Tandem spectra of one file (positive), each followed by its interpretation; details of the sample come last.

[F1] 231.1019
* 107.0490|2.4 <C7H7O+ (loss of C7H8O2)>
* 109.0648|4.2 <C7H9O+ (loss of C7H6O2)>
* 121.0283|2.4 <C7H5O2+ (loss of C7H10O)>
* 133.0649|2.1 <C9H9O+ (loss of C5H6O2)>
* 135.0805|6.3 <C9H11O+ (loss of C5H4O2)>
* 147.0806|4.0 <C10H11O+ (loss of C4H4O2)>
* 149.0599|28.2 <C9H9O2+ (loss of C5H6O)>
* 159.0805|2.2 <C11H11O+ (loss of C3H4O2)>
* 161.0964|3.2 <C11H13O+ (loss of C3H2O2)>
* 173.0962|1.8 <C12H13O+ (loss of C2H2O2)>
* 175.0756|5.3 <C11H11O2+ (loss of C3H4O)>
* 175.1118|5.2 <C12H15O+ (loss of C2O2)>
* 189.0911|2.5 <C12H13O2+ (loss of C2H2O)>
* 189.1275|2.5
* 203.0706|11.1 <C12H11O3+ (loss of C2H4)>
* 203.1069|5.5 <C13H15O2+ (loss of CO)>
* 203.1431|5.1
* 213.0911|1.5 <C14H13O2+ (loss of H2O)>
* 231.1019|100.0 <C14H15O3+ precursor>
-> Ion formula C14H15O3+; adduct and structure open. RT = 6.8 min

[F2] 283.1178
* 119.0490|100.0 <C8H7O+ (loss of C6H12O5)>
* 137.0597|5.5 <C8H9O2+ (loss of C6H10O4)>
* 140.1435|6.0
* 283.1161|6.2 <C14H19O6+ precursor>
-> Likely formula C14H18O6 ([M+H]+, ion C14H19O6+). Likely class: Benzene and substituted derivatives. RT = 5.2 min

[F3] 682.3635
* 337.0240|10.2
* 393.0868|20.5 <C17H10FN8O3+>
* 469.1181|6.0 <C23H14FN8O3+>
* 525.1809|41.1 <C27H22FN8O3+ (loss of C10H23N)>
* 526.1847|8.0
* 581.2433|100.0 <C31H30FN8O3+ (loss of C6H15N)>
* 582.2467|22.7
* 637.3064|13.3 <C35H38FN8O3+ (loss of C2H7N)>
-> Best formula C37H44FN9O3 as [M+H]+; not identified further. RT = 22.4 min

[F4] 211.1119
* 91.0540|100.0 <C7H7+ (loss of C8H8O)>
* 105.0698|11.4 <C8H9+ (loss of C7H6O)>
* 109.1013|5.1
* 165.1640|5.0
* 193.1014|7.1 <C15H13+ (loss of H2O)>
* 211.1121|50.8 <C15H15O+ precursor>
-> Likely formula C15H14O ([M+H]+, ion C15H15O+). Likely class: Linear 1,3-diarylpropanoids. RT = 9.9 min

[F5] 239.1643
* 95.0853|13.6 <C7H11+ (loss of C7H12O3)>
* 109.0648|6.8 <C7H9O+ (loss of C7H14O2)>
* 109.1012|14.2 <C8H13+ (loss of C6H10O3)>
* 121.1010|7.5 <C9H13+ (loss of C5H10O3)>
* 123.0805|18.7 <C8H11O+ (loss of C6H12O2)>
* 133.0860|73.8
* 137.0964|10.9 <C9H13O+ (loss of C5H10O2)>
* 137.1328|6.0 <C10H17+ (loss of C4H6O3)>
* 151.1482|34.6 <C11H19+ (loss of C3H4O3)>
* 155.0702|9.0 <C8H11O3+ (loss of C6H12)>
* 161.1324|12.2 <C12H17+ (loss of C2H6O3)>
* 169.0857|6.8 <C9H13O3+ (loss of C5H10)>
* 177.1123|9.7
* 179.1064|6.1 <C11H15O2+ (loss of C3H8O)>
* 179.1432|90.2 <C12H19O+ (loss of C2H4O2)>
* 181.0861|6.8 <C10H13O3+ (loss of C4H10)>
* 193.1224|5.9 <C12H17O2+ (loss of C2H6O)>
* 195.1229|7.0
* 211.1693|11.8 <C13H23O2+ (loss of CO)>
* 221.1169|9.6
* 221.1526|7.6 <C14H21O2+ (loss of H2O)>
* 239.1638|100.0 <C14H23O3+ precursor>
-> Ion formula C14H23O3+; adduct and structure open. RT = 3.0 min

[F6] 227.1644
* 95.0853|69.6 <C7H11+ (loss of C6H12O3)>
* 97.1008|22.8 <C7H13+ (loss of C6H10O3)>
* 100.1120|27.0
* 105.0334|100.0 <C7H5O+ (loss of C6H18O2)>
* 107.0854|31.7 <C8H11+ (loss of C5H12O3)>
* 109.1011|75.7 <C8H13+ (loss of C5H10O3)>
* 121.1011|36.2 <C9H13+ (loss of C4H10O3)>
* 123.1170|34.1 <C9H15+ (loss of C4H8O3)>
* 129.0704|25.5 <C10H9+ (loss of C3H14O3)>
* 135.1172|33.6 <C10H15+ (loss of C3H8O3)>
* 137.1331|17.3 <C10H17+ (loss of C3H6O3)>
* 139.0754|21.3 <C8H11O2+ (loss of C5H12O)>
* 149.0602|47.6
* 149.1331|26.2 <C11H17+ (loss of C2H6O3)>
* 151.1479|35.4 <C11H19+ (loss of C2H4O3)>
* 153.0907|19.8 <C9H13O2+ (loss of C4H10O)>
* 163.1492|18.3
* 191.1796|45.0
* 199.0754|23.3
* 199.1121|31.7
* 209.1539|35.5 <C13H21O2+ (loss of H2O)>
* 209.1901|21.3
-> Ion formula C13H23O3+; adduct and structure open. RT = 9.5 min

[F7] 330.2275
* 115.0391|5.7 <C5H7O3+>
* 116.1070|100.0 <C6H14NO+>
* 123.1169|32.0 <C9H15+>
* 142.1228|5.5 <C8H16NO+ (loss of C9H16O4)>
* 330.2278|43.9 <C17H32NO5+ precursor>
-> Likely formula C17H31NO5 ([M+H]+, ion C17H32NO5+). Likely class: Fatty Acyls. RT = 7.1 min.
Possible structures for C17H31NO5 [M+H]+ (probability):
COCCN1C(C)(C)CC(OC(=O)CCCC(=O)O)CC1(C)C (in silico) 9%
COCCN1C(C)(C)CC(OC(=O)CCC(=O)OC)CC1(C)C (in silico) 6%
none of these 85%

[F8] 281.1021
* 97.0283|11.9 <C5H5O2+ (loss of C9H12O4)>
* 105.0333|6.6 <C7H5O+ (loss of C7H12O5)>
* 119.0492|100.0 <C8H7O+ (loss of C6H10O5)>
* 127.0391|6.7 <C6H7O3+ (loss of C8H10O3)>
* 137.0599|8.3 <C8H9O2+ (loss of C6H8O4)>
* 263.1998|7.0
-> Ion formula C14H17O6+; adduct and structure open. RT = 6.6 min

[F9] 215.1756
* 98.0961|1.3 <C6H12N+ (loss of C5H11NO2)>
* 99.0915|9.2 <C5H11N2+ (loss of C6H12O2)>
* 112.0755|0.5 <C6H10NO+ (loss of C5H13NO)>
* 123.1167|1.4 <C9H15+ (loss of C2H8N2O2)>
* 138.1279|0.6 <C9H16N+ (loss of C2H7NO2)>
* 140.1434|10.6 <C9H18N+ (loss of C2H5NO2)>
* 142.0863|1.0 <C7H12NO2+ (loss of C4H11N)>
* 155.1542|0.8 <C9H19N2+ (loss of C2H4O2)>
* 156.1381|0.7 <C9H18NO+ (loss of C2H5NO)>
* 168.1384|0.6 <C10H18NO+ (loss of CH5NO)>
* 169.1701|0.9 <C10H21N2+ (loss of CH2O2)>
* 185.1649|5.5 <C10H21N2O+ (loss of CH2O)>
* 215.1754|100.0 <C11H23N2O2+ precursor>
-> Likely formula C11H22N2O2 ([M+H]+, ion C11H23N2O2+). RT = 3.8 min.
Possible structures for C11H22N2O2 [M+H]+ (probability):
N-(1-hydroxy-2,2,6,6-tetramethylpiperidin-4-yl)acetamide, CC(=O)NC1CC(C)(C)N(O)C(C)(C)C1 19%
none of these 81%

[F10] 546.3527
* 104.1069|49.1 <C5H14NO+>
* 146.9819|23.6 <C2H5NaO4P+>
* 341.3052|17.9 <C21H41O3+>
* 487.2796|100.0 <C23H45NaO7P+ (loss of C3H9N)>
-> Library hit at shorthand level: LPC 18:0 | C26H54NO7P | [M+Na]+. The spectrum gives chain length, not branching or attachment site. RT = 24.1 min

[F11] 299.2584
* 137.0845|4.1
* 161.1812|4.0
* 165.0829|6.9
* 199.0854|6.5
* 225.2239|11.4
* 239.1459|6.0
* 253.2724|5.3
* 263.2781|28.0
* 271.3396|10.2
* 281.2469|100.0 <C18H33O2+ (loss of H2O)>
* 282.2307|8.3
-> Ion formula C18H35O3+; adduct and structure open. RT = 17.5 min.
Possible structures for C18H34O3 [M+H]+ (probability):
12-Oxooctadecanoic acid, CCCCCCC(=O)CCCCCCCCCCC(=O)O 7%
10-Oxooctadecanoic acid, CCCCCCCCC(=O)CCCCCCCCC(=O)O 7%
4-Oxooctadecanoic acid, CCCCCCCCCCCCCCC(=O)CCC(=O)O 6%
none of these 80%

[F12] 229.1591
* 107.0846|1.0 <C8H11+ (loss of C8H10O)>
* 128.9536|1.4
* 135.0799|1.0 <C9H11O+ (loss of C7H10)>
* 145.0651|0.9 <C10H9O+ (loss of C6H12)>
* 151.0393|1.1
* 159.0806|3.4 <C11H11O+ (loss of C5H10)>
* 159.1173|0.7 <C12H15+ (loss of C4H6O)>
* 172.0878|0.9
* 173.0960|6.0 <C12H13O+ (loss of C4H8)>
* 173.1316|0.7 <C13H17+ (loss of C3H4O)>
* 187.1119|3.8 <C13H15O+ (loss of C3H6)>
* 200.1200|2.7 <C14H16O+•>
* 201.1274|15.9 <C14H17O+ (loss of C2H4)>
* 201.1621|0.7
* 229.1587|100.0 <C16H21O+ precursor>
-> Ion formula C16H21O+; adduct and structure open. RT = 12.4 min

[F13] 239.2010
* 95.0852|54.8 <C7H11+ (loss of C8H16O2)>
* 97.1010|20.9 <C7H13+ (loss of C8H14O2)>
* 105.0333|12.6
* 109.0647|17.7 <C7H9O+ (loss of C8H18O)>
* 109.1011|77.5 <C8H13+ (loss of C7H14O2)>
* 113.0597|57.5 <C6H9O2+ (loss of C9H18)>
* 123.0805|28.6 <C8H11O+ (loss of C7H16O)>
* 123.1168|71.7 <C9H15+ (loss of C6H12O2)>
* 127.0755|20.6 <C7H11O2+ (loss of C8H16)>
* 137.0960|33.6 <C9H13O+ (loss of C6H14O)>
* 137.1326|59.2 <C10H17+ (loss of C5H10O2)>
* 141.0910|13.3 <C8H13O2+ (loss of C7H14)>
* 151.1119|32.4 <C10H15O+ (loss of C5H12O)>
* 151.1483|16.0 <C11H19+ (loss of C4H8O2)>
* 155.1070|14.8 <C9H15O2+ (loss of C6H12)>
* 161.0598|14.6
* 165.1276|26.6 <C11H17O+ (loss of C4H10O)>
* 183.1380|20.3 <C11H19O2+ (loss of C4H8)>
* 193.1952|62.9 <C14H25+ (loss of CH2O2)>
* 203.1795|17.7 <C15H23+ (loss of 2 H2O)>
* 221.1901|51.7 <C15H25O+ (loss of H2O)>
* 239.2000|100.0 <C15H27O2+ precursor>
-> Likely formula C15H26O2 ([M+H]+, ion C15H27O2+). RT = 15.4 min

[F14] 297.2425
* 95.0853|7.1 <C7H11+>
* 99.0916|21.8
* 105.0334|6.3 <C7H5O+ (loss of C11H28O2)>
* 109.1011|30.2 <C8H13+ (loss of C10H20O3)>
* 121.1011|5.5 <C9H13+ (loss of C9H20O3)>
* 123.1169|15.2 <C9H15+ (loss of C9H18O3)>
* 135.1169|5.7 <C10H15+ (loss of C8H18O3)>
* 137.0962|11.2 <C9H13O+ (loss of C9H20O2)>
* 137.1327|6.3 <C10H17+ (loss of C8H16O3)>
* 139.1118|9.1 <C9H15O+ (loss of C9H18O2)>
* 140.1435|21.8
* 149.1326|20.3 <C11H17+ (loss of C7H16O3)>
* 151.1484|7.6 <C11H19+ (loss of C7H14O3)>
* 155.1069|5.7 <C9H15O2+ (loss of C9H18O)>
* 175.0755|14.4
* 203.1797|10.8 <C15H23+ (loss of C3H10O3)>
* 221.1903|6.6 <C15H25O+ (loss of C3H8O2)>
* 233.2267|18.0 <C17H29+ (loss of CH2O2 + H2O)>
* 243.2106|8.3 <C18H27+ (loss of 3 H2O)>
* 261.2215|19.3 <C18H29O+ (loss of 2 H2O)>
* 269.0812|4.6
* 279.2319|100.0 <C18H31O2+ (loss of H2O)>
-> Ion formula C18H33O3+; adduct and structure open. RT = 10.0 min

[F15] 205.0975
* 144.0808|5.8 <C10H10N+ (loss of CH3NO2)>
* 146.0602|48.1 <C9H8NO+ (loss of C2H5NO)>
* 147.0806|7.6
* 149.0598|28.5
* 159.0913|7.5 <C10H11N2+ (loss of CH2O2)>
* 159.1171|9.8
* 162.1041|7.5
* 163.1119|22.8
* 177.0548|5.8
* 177.0912|18.7
* 177.1277|6.8
* 187.1119|9.3
* 188.0708|100.0 <C11H10NO2+ (loss of NH3)>
-> Tentative: Tryptophan (C11H12N2O2, [M+H]+), C(c1c[nH]c2ccccc12)C(N)C(=O)O, or a close isomer. The isomer O=C(O)CNCc1c[nH]c2ccccc12 fits about as well. RT = 3.9 min

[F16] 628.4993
* 97.1008|4.3 <C7H13+>
* 117.0908|9.2 <C6H13O2+>
* 133.0859|100.0 <C6H13O3+>
* 177.1120|28.8 <C8H17O4+>
* 221.1381|4.7 <C10H21O5+>
* 460.4109|20.9
* 583.5164|88.9
-> Likely formula C32H66O10 ([M+NH4]+, ion C32H70NO10+). Likely class: Organooxygen compounds. RT = 21.8 min.
Possible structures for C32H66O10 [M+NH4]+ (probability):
CCCCCCCCCCCCCCOCCOCCOCCOCCOCCOCCOCCOCCOCCO 50%
none of these 50%

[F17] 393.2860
* 376.2599|100.0 <C21H34N3O3+ (loss of NH3)>
-> Ion formula C21H37N4O3+; adduct and structure open. RT = 9.1 min

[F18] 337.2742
* 95.0852|16.8 <C7H11+>
* 107.0854|9.3 <C8H11+>
* 109.1011|42.3 <C8H13+>
* 111.0439|8.1
* 121.1009|15.3 <C9H13+>
* 123.1168|29.4 <C9H15+>
* 125.0961|15.7 <C8H13O+>
* 127.1117|11.2 <C8H15O+>
* 135.1168|18.0 <C10H15+>
* 137.0961|11.8 <C9H13O+>
* 137.1326|14.0 <C10H17+>
* 149.1323|22.0 <C11H17+ (loss of C10H20O3)>
* 151.1483|32.2 <C11H19+ (loss of C10H18O3)>
* 163.1485|11.2 <C12H19+ (loss of C9H18O3)>
* 177.1637|12.2 <C13H21+ (loss of C8H16O3)>
* 179.1433|14.5 <C12H19O+ (loss of C9H18O2)>
* 191.1795|66.4 <C14H23+ (loss of C7H14O3)>
* 193.1588|7.8 <C13H21O+ (loss of C8H16O2)>
* 281.1310|11.7
* 301.2525|22.7 <C21H33O+ (loss of 2 H2O)>
* 319.2628|47.5 <C21H35O2+ (loss of H2O)>
* 337.2732|100.0 <C21H37O3+ precursor>
-> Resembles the [M+H-H2O]+ spectrum of FA 20:2;O (m/z 307.2632); the precursor differs by +CH2O. 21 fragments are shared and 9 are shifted. That gives C21H37O3+. Treat the relationship as a lead only. RT = 14.2 min

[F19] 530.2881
* 91.0540|10.5 <C7H7+>
* 93.0699|6.2 <C7H9+>
* 95.0852|7.8 <C7H11+>
* 103.0388|100.0 <C4H7O3+>
* 105.0695|8.3 <C8H9+>
* 107.0854|9.5 <C8H11+>
* 117.0690|6.9 <C9H9+>
* 119.0856|16.8 <C9H11+>
* 121.1013|9.8 <C9H13+>
* 131.0854|12.1 <C10H11+>
* 133.1013|13.0 <C10H13+>
* 146.9818|5.2
* 147.1174|8.4 <C11H15+>
* 157.0497|31.3 <C7H9O4+>
* 157.1011|7.0 <C12H13+>
* 171.1165|7.4 <C13H15+>
* 201.1631|6.2 <C15H21+>
* 203.1799|21.8 <C15H23+>
* 225.1131|8.3 <C12H17O4+>
* 269.2262|12.6 <C20H29+>
* 330.2793|12.4 <C22H36NO+>
* 389.2678|72.4 <C24H37O4+ (loss of C2H8NO4P)>
-> Likely formula C26H44NO8P ([M+H]+, ion C26H45NO8P+). Likely class: Glycerophospholipids. RT = 16.9 min.
Possible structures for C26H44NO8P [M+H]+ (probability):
CCCCCC=CCC=CCC=CCC=CCCCC(=O)OCC(COP(=O)(O)OCCN)OC=O (in silico) 7%
CCCCCC=CCC=CCC=CCC=CCCCC(=O)OC(COC=O)COP(=O)(O)OCCN (in silico) 6%
none of these 87%

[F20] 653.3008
* 391.0709|10.8 <C11H19O15+>
* 447.1339|4.3 <C15H27O15+>
* 523.1649|26.4 <C21H31O15+ (loss of C8H18O)>
* 579.2272|94.4 <C25H39O15+ (loss of C4H10O)>
* 581.2421|11.0 <C25H41O15+ (loss of C4H8O)>
* 597.2375|6.9 <C25H41O16+ (loss of C4H8)>
* 635.2899|100.0 <C29H47O15+ (loss of H2O)>
-> Formula C29H48O16 ([M+H]+), rings plus double bonds: 6. No structure assigned. RT = 17.7 min

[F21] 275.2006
* 111.1170|3.6 <C8H15+ (loss of C10H12O2)>
* 128.9538|2.1
* 135.0806|6.8 <C9H11O+ (loss of C9H16O)>
* 135.1169|1.5 <C10H15+ (loss of C8H12O2)>
* 149.0598|21.2 <C9H9O2+ (loss of C9H18)>
* 149.0962|2.2 <C10H13O+ (loss of C8H14O)>
* 149.1326|1.7 <C11H17+ (loss of C7H10O2)>
* 151.0754|1.8 <C9H11O2+ (loss of C9H16)>
* 163.1112|1.6 <C11H15O+ (loss of C7H12O)>
* 173.0967|1.5 <C12H13O+ (loss of C6H14O)>
* 175.1116|1.8 <C12H15O+ (loss of C6H12O)>
* 177.0910|5.4 <C11H13O2+ (loss of C7H14)>
* 187.1113|1.5 <C13H15O+ (loss of C5H12O)>
* 189.1275|3.1 <C13H17O+ (loss of C5H10O)>
* 191.1068|9.3 <C12H15O2+ (loss of C6H12)>
* 201.1275|4.5 <C14H17O+ (loss of C4H10O)>
* 205.1230|5.1 <C13H17O2+ (loss of C5H10)>
* 215.1427|1.4 <C15H19O+ (loss of C3H8O)>
* 217.1597|2.1 <C15H21O+ (loss of C3H6O)>
* 219.1382|11.5 <C14H19O2+ (loss of C4H8)>
* 257.1901|6.9 <C18H25O+ (loss of H2O)>
* 275.2003|100.0 <C18H27O2+ precursor>
-> Ion formula C18H27O2+; adduct and structure open. RT = 19.4 min

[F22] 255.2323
* 95.0853|50.7 <C7H11+ (loss of C9H20O2)>
* 97.1009|67.0 <C7H13+ (loss of C9H18O2)>
* 109.1011|51.4 <C8H13+ (loss of C8H18O2)>
* 111.1169|36.2 <C8H15+ (loss of C8H16O2)>
* 120.8730|23.2
* 121.1009|46.3 <C9H13+ (loss of C7H18O2)>
* 123.1167|45.1 <C9H15+ (loss of C7H16O2)>
* 135.1171|31.0 <C10H15+ (loss of C6H16O2)>
* 137.1336|25.7
* 149.1324|48.7
* 153.1272|24.2 <C10H17O+ (loss of C6H14O)>
* 163.1486|33.1
* 195.1382|48.4
* 195.1751|24.8 <C13H23O+ (loss of C3H8O)>
* 219.2112|100.0 <C16H27+ (loss of 2 H2O)>
* 220.8539|20.4
* 227.1061|30.7
* 237.1851|37.8
* 237.2202|30.6 <C16H29O+ (loss of H2O)>
-> Ion formula C16H31O2+; adduct and structure open. Likely class: Fatty Acyls. RT = 20.9 min

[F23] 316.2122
* 102.0912|47.8 <C5H12NO+>
* 123.1169|13.5 <C9H15+ (loss of C7H15NO5)>
* 128.1071|2.1 <C7H14NO+ (loss of C9H16O4)>
* 184.1697|2.5 <C11H22NO+ (loss of C5H8O4)>
* 216.1233|5.4 <C10H18NO4+ (loss of C6H12O)>
* 316.2119|100.0 <C16H30NO5+ precursor>
-> Likely formula C16H29NO5 ([M+H]+, ion C16H30NO5+). RT = 4.6 min.
Possible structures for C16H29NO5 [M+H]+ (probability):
COC(=O)CCC(=O)OCCN1C(C)(C)CC(O)CC1(C)C 11%
CC1(C)CC(OC(=O)CCCC(=O)O)CC(C)(C)N1CCO (in silico) 3%
COC(=O)CCC(=O)OC1CC(C)(C)N(CCO)C(C)(C)C1 (in silico) 3%
none of these 83%

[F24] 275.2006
* 128.9535|3.6
* 135.0807|4.1 <C9H11O+ (loss of C9H16O)>
* 149.0600|4.2 <C9H9O2+ (loss of C9H18)>
* 163.0757|2.3 <C10H11O2+ (loss of C8H16)>
* 173.0965|2.0 <C12H13O+ (loss of C6H14O)>
* 177.0910|4.4 <C11H13O2+ (loss of C7H14)>
* 187.1122|2.7 <C13H15O+ (loss of C5H12O)>
* 191.1067|37.8 <C12H15O2+ (loss of C6H12)>
* 201.1284|2.3 <C14H17O+ (loss of C4H10O)>
* 205.1225|11.8 <C13H17O2+ (loss of C5H10)>
* 257.1907|5.2 <C18H25O+ (loss of H2O)>
* 275.2003|100.0 <C18H27O2+ precursor>
-> Ion formula C18H27O2+; adduct and structure open. RT = 16.3 min

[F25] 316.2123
* 116.1069|59.0 <C6H14NO+>
* 123.1168|19.1 <C9H15+ (loss of C7H15NO5)>
* 128.9534|3.3
* 142.1227|2.5 <C8H16NO+ (loss of C8H14O4)>
* 316.2119|100.0 <C16H30NO5+ precursor>
-> Likely formula C16H29NO5 ([M+H]+, ion C16H30NO5+). RT = 3.4 min.
Possible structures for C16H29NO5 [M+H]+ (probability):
CCCON1C(C)(C)CC(OC(=O)CCC(=O)O)CC1(C)C 7%
COCCN1C(C)(C)CC(OC(=O)CCC(=O)O)CC1(C)C (in silico) 6%
none of these 87%

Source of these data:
Organism: Homo sapiens
Instrument: LTQ Orbitrap Velos
Preparation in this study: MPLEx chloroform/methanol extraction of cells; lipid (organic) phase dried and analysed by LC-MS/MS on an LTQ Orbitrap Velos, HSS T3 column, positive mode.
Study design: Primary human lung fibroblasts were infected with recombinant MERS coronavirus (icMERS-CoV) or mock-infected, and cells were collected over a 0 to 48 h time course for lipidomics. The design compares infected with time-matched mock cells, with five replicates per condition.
Material: primary lung fibroblasts
Time: 48 h
Treatment: mock infection (no virus)
Method: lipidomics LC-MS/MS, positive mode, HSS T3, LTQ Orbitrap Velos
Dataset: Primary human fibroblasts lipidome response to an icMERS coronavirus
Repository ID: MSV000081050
